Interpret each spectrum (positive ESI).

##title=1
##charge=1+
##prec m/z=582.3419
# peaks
81.0706 Th / 14
146.0603 Th / 999 (C9H8NO+)
159.1170 Th / 12
162.0552 Th / 43 (C9H8NO2+)
174.0553 Th / 489 (C10H8NO2+)
190.0502 Th / 18
192.0658 Th / 738 (C10H10NO3+)
208.0610 Th / 24
337.2532 Th / 15
355.2633 Th / 37
564.3464 Th / 12
//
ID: Likely formula C34H47NO7 ([M+H]+, ion C34H48NO7+). Confidence 0.96. It comes off at 8.2 min.
Candidates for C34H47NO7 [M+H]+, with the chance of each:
CC(CCC(=O)O)C1CCC2C3C(O)CC4CC(OC(=O)CC5C(=O)Nc6ccccc65)CCC4(C)C3CC(O)C12C (in silico), p=0.17
other, p=0.83

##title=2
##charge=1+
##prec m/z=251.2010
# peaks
81.0706 Th / 755 (C6H9+)
93.0705 Th / 225 (C7H9+)
95.0862 Th / 832 (C7H11+)
107.0861 Th / 219 (C8H11+)
109.1018 Th / 778 (C8H13+)
121.1016 Th / 344 (C9H13+)
123.1174 Th / 266 (C9H15+)
133.1018 Th / 210 (C10H13+)
135.1171 Th / 238 (C10H15+)
177.0551 Th / 193
215.1796 Th / 239 (C16H23+)
233.1574 Th / 311
233.1903 Th / 365 (C16H25O+)
251.2013 Th / 999 (C16H27O2+ (precursor))
//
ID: Composition C16H27O2+; not identified further. Confidence 1.00. It comes off at 8.2 min.

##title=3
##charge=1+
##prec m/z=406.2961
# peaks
145.1013 Th / 92 (C11H13+)
147.1170 Th / 240 (C11H15+)
159.1170 Th / 32
161.1326 Th / 39
165.1276 Th / 44 (C11H17O+)
199.1485 Th / 36
213.1639 Th / 42 (C16H21+)
307.2423 Th / 86 (C23H31+)
325.2528 Th / 705 (C23H33O+)
335.2371 Th / 93 (C24H31O+)
353.2477 Th / 219 (C24H33O2+)
370.2819 Th / 33
371.2584 Th / 999 (C24H35O3+)
389.2688 Th / 172 (C24H37O4+)
//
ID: Composition C24H40NO4+; not identified further. Class: Steroids and steroid derivatives. Confidence 1.00. It comes off at 8.2 min.

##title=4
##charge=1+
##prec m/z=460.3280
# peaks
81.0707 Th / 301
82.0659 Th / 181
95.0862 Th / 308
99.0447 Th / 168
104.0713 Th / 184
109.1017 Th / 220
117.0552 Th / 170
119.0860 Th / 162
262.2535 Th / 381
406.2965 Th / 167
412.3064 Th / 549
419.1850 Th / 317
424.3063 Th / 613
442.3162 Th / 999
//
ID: Not annotated. It comes off at 8.2 min.

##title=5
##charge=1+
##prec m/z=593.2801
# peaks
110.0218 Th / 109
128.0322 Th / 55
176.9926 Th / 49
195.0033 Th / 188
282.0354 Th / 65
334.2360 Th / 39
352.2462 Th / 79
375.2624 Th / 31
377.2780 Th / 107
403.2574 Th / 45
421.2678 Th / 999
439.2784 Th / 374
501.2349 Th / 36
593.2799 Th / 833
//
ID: Not annotated. It comes off at 8.3 min.

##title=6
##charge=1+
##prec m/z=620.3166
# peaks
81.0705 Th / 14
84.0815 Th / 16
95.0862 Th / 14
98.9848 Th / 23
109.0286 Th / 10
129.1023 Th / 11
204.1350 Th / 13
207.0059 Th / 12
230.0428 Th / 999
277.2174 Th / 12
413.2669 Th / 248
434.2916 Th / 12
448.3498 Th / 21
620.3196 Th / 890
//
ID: Unknown. It comes off at 8.4 min.

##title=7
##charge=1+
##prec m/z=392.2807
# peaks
81.0706 Th / 274 (C6H9+)
95.0862 Th / 320 (C7H11+)
109.1017 Th / 136 (C8H13+)
123.1172 Th / 86 (C9H15+)
137.1327 Th / 81 (C10H17+)
149.0600 Th / 100 (C9H9O2+)
161.0600 Th / 135 (C10H9O2+)
164.0708 Th / 90 (C9H10NO2+)
193.0499 Th / 138 (C10H9O4+)
275.2009 Th / 104 (C18H27O2+)
293.2476 Th / 232 (C19H33O2+)
346.2744 Th / 345 (C22H36NO2+)
348.2901 Th / 75 (C22H38NO2+)
392.2796 Th / 999 (C23H38NO4+ (precursor))
//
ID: Tentative composition C23H38NO4+. Confidence 0.80. It comes off at 8.4 min.

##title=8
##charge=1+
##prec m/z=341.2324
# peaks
81.0706 Th / 276 (C6H9+)
93.0706 Th / 280 (C7H9+)
95.0862 Th / 285 (C7H11+)
99.0810 Th / 403 (C6H11O+)
107.0861 Th / 334 (C8H11+)
111.0810 Th / 335 (C7H11O+)
125.0965 Th / 384 (C8H13O+)
135.1172 Th / 549 (C10H15+)
137.0964 Th / 294 (C9H13O+)
153.1277 Th / 304 (C10H17O+)
263.2009 Th / 999 (C17H27O2+)
273.1853 Th / 326 (C18H25O2+)
291.1959 Th / 702 (C18H27O3+)
341.2323 Th / 456 (C19H33O5+ (precursor))
//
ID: Tentative composition C19H33O5+. Confidence 0.78. It comes off at 8.4 min.

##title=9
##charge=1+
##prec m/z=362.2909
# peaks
81.0706 Th / 66 (C6H9+)
95.0861 Th / 71 (C7H11+)
99.0811 Th / 70 (C6H11O+)
109.1017 Th / 118 (C8H13+)
135.1171 Th / 61 (C10H15+)
141.1276 Th / 156 (C9H17O+)
155.1068 Th / 63 (C9H15O2+)
169.1226 Th / 93 (C10H17O2+)
173.1177 Th / 123 (C9H17O3+)
187.1333 Th / 75 (C10H19O3+)
277.2166 Th / 404 (C18H29O2+)
295.2272 Th / 999 (C18H31O3+)
309.2426 Th / 100 (C19H33O3+)
327.2535 Th / 90 (C19H35O4+)
//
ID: Likely formula C19H36O5 ([M+NH4]+, ion C19H40NO5+). Confidence 0.98. It comes off at 8.4 min.

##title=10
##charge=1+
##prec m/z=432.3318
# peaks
88.1128 Th / 119 (C5H14N+)
119.0860 Th / 136 (C9H11+)
132.0658 Th / 84 (C5H10NO3+)
264.2688 Th / 315 (C18H34N+)
276.2688 Th / 156
278.2843 Th / 73 (C19H36N+)
282.2794 Th / 110 (C18H36NO+)
306.2795 Th / 250 (C20H36NO+)
348.2903 Th / 101 (C22H38NO2+)
366.3007 Th / 412 (C22H40NO3+)
378.3007 Th / 392 (C23H40NO3+)
396.3113 Th / 999 (C23H42NO4+)
414.3218 Th / 653 (C23H44NO5+)
432.3376 Th / 79 (C23H46NO6+ (precursor))
//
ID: Likely formula C23H45NO6 ([M+H]+, ion C23H46NO6+). Confidence 0.78. It comes off at 8.5 min.

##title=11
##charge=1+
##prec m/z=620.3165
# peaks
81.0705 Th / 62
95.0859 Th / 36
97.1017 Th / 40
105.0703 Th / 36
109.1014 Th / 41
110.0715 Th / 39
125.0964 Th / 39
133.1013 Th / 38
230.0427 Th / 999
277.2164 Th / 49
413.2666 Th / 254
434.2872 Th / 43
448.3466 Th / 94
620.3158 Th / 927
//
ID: Unknown. It comes off at 8.5 min.

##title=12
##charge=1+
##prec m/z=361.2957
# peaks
81.0706 Th / 695 (C6H9+)
93.0705 Th / 197 (C7H9+)
95.0862 Th / 718 (C7H11+)
107.0861 Th / 201 (C8H11+)
109.1017 Th / 493 (C8H13+)
121.1016 Th / 271 (C9H13+)
123.1172 Th / 272 (C9H15+)
133.1015 Th / 167 (C10H13+)
135.1171 Th / 232 (C10H15+)
161.1328 Th / 158 (C12H17+)
243.2111 Th / 192 (C18H27+)
261.2216 Th / 473 (C18H29O+)
279.2322 Th / 999 (C18H31O2+)
311.2583 Th / 213 (C19H35O3+)
//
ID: Likely formula C20H40O5 ([M+H]+, ion C20H41O5+). Class: Fatty Acyls. Confidence 0.99. It comes off at 8.5 min.

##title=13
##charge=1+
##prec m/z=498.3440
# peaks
83.0863 Th / 89 (C6H11+)
95.0498 Th / 75 (C6H7O+)
149.0963 Th / 65 (C10H13O+)
153.1279 Th / 67 (C10H17O+)
163.1120 Th / 115 (C11H15O+)
181.1227 Th / 82 (C11H17O2+)
191.1068 Th / 77 (C12H15O2+)
193.1227 Th / 127 (C12H17O2+)
211.1332 Th / 241 (C12H19O3+)
223.1332 Th / 108 (C13H19O3+)
227.1278 Th / 79 (C12H19O4+)
275.2008 Th / 189 (C18H27O2+)
293.2115 Th / 999 (C18H29O3+)
311.2220 Th / 257 (C18H31O4+)
//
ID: Composition C27H48NO7+; not identified further. Confidence 0.91. It comes off at 8.5 min.

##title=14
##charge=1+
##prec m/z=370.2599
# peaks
95.0862 Th / 27
97.1018 Th / 34
107.0860 Th / 27
109.1017 Th / 74 (C8H13+)
125.0965 Th / 53 (C8H13O+)
137.0967 Th / 27
154.1229 Th / 634 (C9H16NO+)
170.1178 Th / 36
186.1492 Th / 999 (C10H20NO2+)
306.2066 Th / 28
322.2928 Th / 35
338.2330 Th / 124 (C19H32NO4+)
352.3081 Th / 115
370.2597 Th / 72 (C20H36NO5+ (precursor))
//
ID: Likely formula C20H35NO5 ([M+H]+, ion C20H36NO5+). Confidence 0.92. It comes off at 8.5 min.

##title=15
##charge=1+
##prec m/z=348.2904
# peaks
103.0547 Th / 27
123.0445 Th / 36 (C7H7O2+)
131.0494 Th / 112 (C9H7O+)
137.0600 Th / 47 (C8H9O2+)
145.0650 Th / 90 (C10H9O+)
149.0600 Th / 866 (C9H9O2+)
151.0756 Th / 480 (C9H11O2+)
159.0806 Th / 90 (C11H11O+)
163.0756 Th / 426 (C10H11O2+)
177.0913 Th / 146 (C11H13O2+)
191.1068 Th / 27
229.1434 Th / 37
331.2634 Th / 198 (C22H35O2+)
348.2901 Th / 999 (C22H38NO2+ (precursor))
//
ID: Composition C22H38NO2+; not identified further. Class: Carboxylic acids and derivatives. Confidence 1.00. It comes off at 8.5 min.

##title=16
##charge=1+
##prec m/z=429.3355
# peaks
81.0706 Th / 220 (C6H9+)
95.0862 Th / 331 (C7H11+)
109.1017 Th / 258 (C8H13+)
121.1017 Th / 170 (C9H13+)
133.1014 Th / 169 (C10H13+)
147.1172 Th / 171 (C11H15+)
159.1172 Th / 359 (C12H15+)
161.1328 Th / 257 (C12H17+)
173.1326 Th / 192 (C13H17+)
184.0761 Th / 288
185.0796 Th / 281
255.2110 Th / 192 (C19H27+)
411.3250 Th / 999 (C28H43O2+)
429.3367 Th / 460 (C28H45O3+ (precursor))
//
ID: The ion is best explained as C28H45O3+. It comes off at 8.6 min.

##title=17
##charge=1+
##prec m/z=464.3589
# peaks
95.0862 Th / 109 (C7H11+)
97.0291 Th / 152 (C5H5O2+)
137.0601 Th / 232 (C8H9O2+)
163.0757 Th / 140 (C10H11O2+)
177.0913 Th / 201 (C11H13O2+)
278.2851 Th / 105
284.2951 Th / 253 (C18H38NO+)
308.2952 Th / 257
326.3058 Th / 395 (C20H40NO2+)
368.3165 Th / 108 (C22H42NO3+)
410.3270 Th / 226 (C24H44NO4+)
428.3377 Th / 670 (C24H46NO5+)
446.3484 Th / 999 (C24H48NO6+)
464.3590 Th / 631 (C24H50NO7+ (precursor))
//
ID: Likely formula C24H49NO7 ([M+H]+, ion C24H50NO7+). Confidence 0.97. It comes off at 8.6 min.

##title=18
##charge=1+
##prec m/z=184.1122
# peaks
79.0550 Th / 17
80.0502 Th / 66 (C5H6N+)
91.0549 Th / 358 (C7H7+)
103.0549 Th / 15
105.0704 Th / 690 (C8H9+)
115.0547 Th / 14
117.0703 Th / 171 (C9H9+)
141.0701 Th / 24
143.0858 Th / 17
167.0857 Th / 85 (C13H11+)
168.0811 Th / 13
169.0888 Th / 64
182.0967 Th / 78
184.1123 Th / 999 (C13H14N+ (precursor))
//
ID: Composition C13H14N+; not identified further. Confidence 0.99. It comes off at 8.6 min.

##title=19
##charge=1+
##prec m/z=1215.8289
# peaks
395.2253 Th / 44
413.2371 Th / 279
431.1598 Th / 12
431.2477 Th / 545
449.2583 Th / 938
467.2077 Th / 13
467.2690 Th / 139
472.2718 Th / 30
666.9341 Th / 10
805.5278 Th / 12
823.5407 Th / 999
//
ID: Not annotated. It comes off at 8.7 min.

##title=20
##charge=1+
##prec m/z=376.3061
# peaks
76.0401 Th / 79 (C2H6NO2+)
81.0706 Th / 61 (C6H9+)
88.0400 Th / 110 (C3H6NO2+)
95.0861 Th / 69 (C7H11+)
96.0450 Th / 276 (C5H6NO+)
109.1017 Th / 49 (C8H13+)
118.0503 Th / 999 (C4H8NO3+)
282.2794 Th / 95 (C18H36NO+)
310.2744 Th / 92 (C19H36NO2+)
312.2908 Th / 77 (C19H38NO2+)
322.2710 Th / 57
340.2846 Th / 156 (C20H38NO3+)
358.2873 Th / 348
376.3105 Th / 497 (C20H42NO5+ (precursor))
//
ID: Likely formula C20H41NO5 ([M+H]+, ion C20H42NO5+). Confidence 0.97. It comes off at 8.7 min.
Candidates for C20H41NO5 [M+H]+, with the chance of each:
CCCCCCCCCCCCCCC(O)C(O)C(CO)NCC(=O)O (in silico), p=0.15
other, p=0.85

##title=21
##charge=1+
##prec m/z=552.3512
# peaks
81.0684 Th / 24
95.0837 Th / 27
195.0005 Th / 21
209.1127 Th / 21
210.1105 Th / 381 (C9H17NNaO3+)
296.1834 Th / 34 (C14H27NNaO4+)
333.2054 Th / 55 (C18H30NaO4+)
347.2165 Th / 25
350.2316 Th / 60 (C18H33NNaO4+)
364.2471 Th / 83 (C19H35NNaO4+)
365.2276 Th / 27
520.3256 Th / 823 (C27H47NNaO7+)
534.3407 Th / 339 (C28H49NNaO7+)
552.3528 Th / 999 (C28H51NNaO8+ (precursor))
//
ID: Likely formula C28H51NO8 ([M+Na]+, ion C28H51NNaO8+). Confidence 0.91. It comes off at 8.7 min.

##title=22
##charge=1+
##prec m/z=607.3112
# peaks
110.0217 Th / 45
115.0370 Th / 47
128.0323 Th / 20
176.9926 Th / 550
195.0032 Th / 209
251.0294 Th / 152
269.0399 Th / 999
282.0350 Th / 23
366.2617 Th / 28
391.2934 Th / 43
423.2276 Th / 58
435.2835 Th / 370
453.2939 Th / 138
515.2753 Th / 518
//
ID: No confident match or formula. It comes off at 8.7 min.

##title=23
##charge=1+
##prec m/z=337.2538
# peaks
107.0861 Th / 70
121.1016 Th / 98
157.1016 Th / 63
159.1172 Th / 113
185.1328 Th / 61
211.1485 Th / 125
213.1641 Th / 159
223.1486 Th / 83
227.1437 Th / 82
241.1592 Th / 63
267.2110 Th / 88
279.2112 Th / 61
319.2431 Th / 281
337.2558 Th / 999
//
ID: No confident match or formula. It comes off at 8.7 min.

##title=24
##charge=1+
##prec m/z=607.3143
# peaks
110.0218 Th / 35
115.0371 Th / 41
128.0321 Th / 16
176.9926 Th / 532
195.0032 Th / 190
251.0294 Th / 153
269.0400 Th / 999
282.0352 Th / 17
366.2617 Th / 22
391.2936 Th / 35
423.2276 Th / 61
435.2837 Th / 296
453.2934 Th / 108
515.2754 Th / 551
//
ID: No annotation. It comes off at 8.7 min.

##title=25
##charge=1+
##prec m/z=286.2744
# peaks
81.0706 Th / 38 (C6H9+)
83.0862 Th / 32 (C6H11+)
86.0607 Th / 26 (C4H8NO+)
95.0862 Th / 56 (C7H11+)
97.1018 Th / 25 (C7H13+)
109.1017 Th / 32 (C8H13+)
226.2530 Th / 29 (C15H32N+)
238.2530 Th / 19 (C16H32N+)
240.2689 Th / 99 (C16H34N+)
245.1491 Th / 23
250.2531 Th / 33 (C17H32N+)
256.2638 Th / 413 (C16H34NO+)
268.2638 Th / 285 (C17H34NO+)
286.2744 Th / 999 (C17H36NO2+ (precursor))
//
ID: Composition C17H36NO2+; not identified further. Confidence 1.00. It comes off at 8.7 min.

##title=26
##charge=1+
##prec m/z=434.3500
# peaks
84.0462 Th / 142
95.0874 Th / 106
114.0554 Th / 117 (C5H8NO2+)
156.0658 Th / 134 (C7H10NO3+)
174.0764 Th / 98 (C7H12NO4+)
278.2847 Th / 188
284.2951 Th / 130 (C18H38NO+)
308.2952 Th / 427 (C20H38NO+)
326.3058 Th / 507 (C20H40NO2+)
350.3055 Th / 174 (C22H40NO2+)
380.3162 Th / 352 (C23H42NO3+)
398.3268 Th / 916 (C23H44NO4+)
416.3374 Th / 999 (C23H46NO5+)
434.3458 Th / 180 (C23H48NO6+ (precursor))
//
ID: Likely formula C23H47NO6 ([M+H]+, ion C23H48NO6+). Confidence 0.99. It comes off at 8.7 min.

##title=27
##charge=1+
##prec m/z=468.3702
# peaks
107.0861 Th / 58 (C8H11+)
133.1015 Th / 57 (C10H13+)
145.1014 Th / 96 (C11H13+)
147.1172 Th / 69 (C11H15+)
159.1172 Th / 93 (C12H15+)
161.1328 Th / 65 (C12H17+)
213.1642 Th / 68 (C16H21+)
241.1956 Th / 51 (C18H25+)
289.2161 Th / 65
303.2324 Th / 56
333.2406 Th / 259
379.3007 Th / 58 (C27H39O+)
397.3109 Th / 999 (C27H41O2+)
415.3215 Th / 759 (C27H43O3+)
//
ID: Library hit: trihydroxycholestanoic acid; C27H46O5; [M+NH4]+; CC(CCCC(C)C1CCC2C3C(O)CC4CC(O)CCC4(C)C3CC(O)C12C)C(=O)O. Stereochemistry is not determined. Class: Lipids and lipid-like molecules > Steroids and steroid derivatives. It comes off at 8.7 min.

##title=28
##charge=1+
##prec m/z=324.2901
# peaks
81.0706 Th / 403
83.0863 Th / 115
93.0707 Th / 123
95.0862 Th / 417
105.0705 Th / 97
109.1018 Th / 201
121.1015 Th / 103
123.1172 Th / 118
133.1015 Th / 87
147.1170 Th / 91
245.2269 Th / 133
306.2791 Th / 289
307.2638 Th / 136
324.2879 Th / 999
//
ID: No confident match or formula. It comes off at 8.8 min.

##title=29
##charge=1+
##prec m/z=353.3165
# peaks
81.0705 Th / 10 (C6H9+)
93.0704 Th / 7
95.0861 Th / 10 (C7H11+)
107.0860 Th / 7
109.1016 Th / 5
121.1014 Th / 6
135.1170 Th / 5
243.2109 Th / 7
261.2213 Th / 13 (C18H29O+)
291.2796 Th / 70 (C19H35N2+)
305.2953 Th / 138 (C20H37N2+)
335.3059 Th / 242 (C21H39N2O+)
353.3165 Th / 999 (C21H41N2O2+ (precursor))
//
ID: Likely formula C21H40N2O2 ([M+H]+, ion C21H41N2O2+). Confidence 0.70. It comes off at 8.8 min.

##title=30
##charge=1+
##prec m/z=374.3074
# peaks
83.0863 Th / 60 (C6H11+)
97.1018 Th / 44 (C7H13+)
123.0445 Th / 55 (C7H7O2+)
131.0495 Th / 78 (C9H7O+)
137.0600 Th / 104 (C8H9O2+)
145.0651 Th / 57 (C10H9O+)
149.0600 Th / 575 (C9H9O2+)
161.0600 Th / 119 (C10H9O2+)
163.0756 Th / 201 (C10H11O2+)
175.0757 Th / 99 (C11H11O2+)
189.0915 Th / 51 (C12H13O2+)
203.1071 Th / 49 (C13H15O2+)
357.2792 Th / 61 (C24H37O2+)
374.3062 Th / 999 (C24H40NO2+ (precursor))
//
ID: Tentative composition C24H40NO2+. Confidence 0.79. It comes off at 8.8 min.

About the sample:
Species: Mus musculus
Acquired on: Q Exactive
Preparation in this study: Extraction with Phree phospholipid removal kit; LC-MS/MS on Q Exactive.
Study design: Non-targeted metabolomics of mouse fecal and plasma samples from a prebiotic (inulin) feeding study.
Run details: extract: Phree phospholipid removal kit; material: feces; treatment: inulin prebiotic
Study: Plasma and Fecal Samples
